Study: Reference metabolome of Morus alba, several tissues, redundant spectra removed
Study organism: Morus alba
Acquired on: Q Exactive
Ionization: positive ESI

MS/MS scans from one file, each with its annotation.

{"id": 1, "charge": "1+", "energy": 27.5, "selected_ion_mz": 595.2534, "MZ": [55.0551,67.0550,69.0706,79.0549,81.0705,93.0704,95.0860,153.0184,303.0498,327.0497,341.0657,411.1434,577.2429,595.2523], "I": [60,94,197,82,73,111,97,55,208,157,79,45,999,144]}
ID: Composition C33H39O10+; not identified further.
Peak assignments: 55.0551 = C4H7+; 67.0550 = C5H7+; 69.0706 = C5H9+; 79.0549 = C6H7+; 81.0705 = C6H9+; 93.0704 = C7H9+; 95.0860 = C7H11+; 153.0184 = C7H5O4+; 303.0498 = C15H11O7+; 327.0497 = C17H11O7+; 341.0657 = C18H13O7+; 411.1434 = C23H23O7+; 577.2429 = C33H37O9+ loss of H2O; 595.2523 = precursor

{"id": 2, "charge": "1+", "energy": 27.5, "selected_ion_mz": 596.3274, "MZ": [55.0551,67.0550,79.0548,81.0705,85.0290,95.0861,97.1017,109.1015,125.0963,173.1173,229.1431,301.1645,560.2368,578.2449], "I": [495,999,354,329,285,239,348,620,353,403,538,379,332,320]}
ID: Ion C27H50NO13+, likely [M+NH4]+ of C27H46O13; structure open.
Peak assignments: 55.0551 = C4H7+; 67.0550 = C5H7+; 79.0548 = C6H7+; 81.0705 = C6H9+; 85.0290 = C4H5O2+; 95.0861 = C7H11+; 97.1017 = C7H13+; 109.1015 = C8H13+; 125.0963 = C8H13O+; 173.1173 = C9H17O3+; 229.1431 = C12H21O4+; 301.1645 = C15H25O6+

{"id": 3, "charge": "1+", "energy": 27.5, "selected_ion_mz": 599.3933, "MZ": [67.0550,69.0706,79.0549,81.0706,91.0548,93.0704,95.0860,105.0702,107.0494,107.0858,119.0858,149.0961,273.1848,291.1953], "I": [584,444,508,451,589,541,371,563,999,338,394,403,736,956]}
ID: Best formula C36H54O7 as [M+H]+; not identified further.
Peak assignments: 67.0550 = C5H7+; 69.0706 = C5H9+; 79.0549 = C6H7+; 81.0706 = C6H9+; 91.0548 = C7H7+; 93.0704 = C7H9+; 95.0860 = C7H11+; 105.0702 = C8H9+; 107.0494 = C7H7O+; 107.0858 = C8H11+; 119.0858 = C9H11+; 149.0961 = C10H13O+; 273.1848 = C18H25O2+; 291.1953 = C18H27O3+
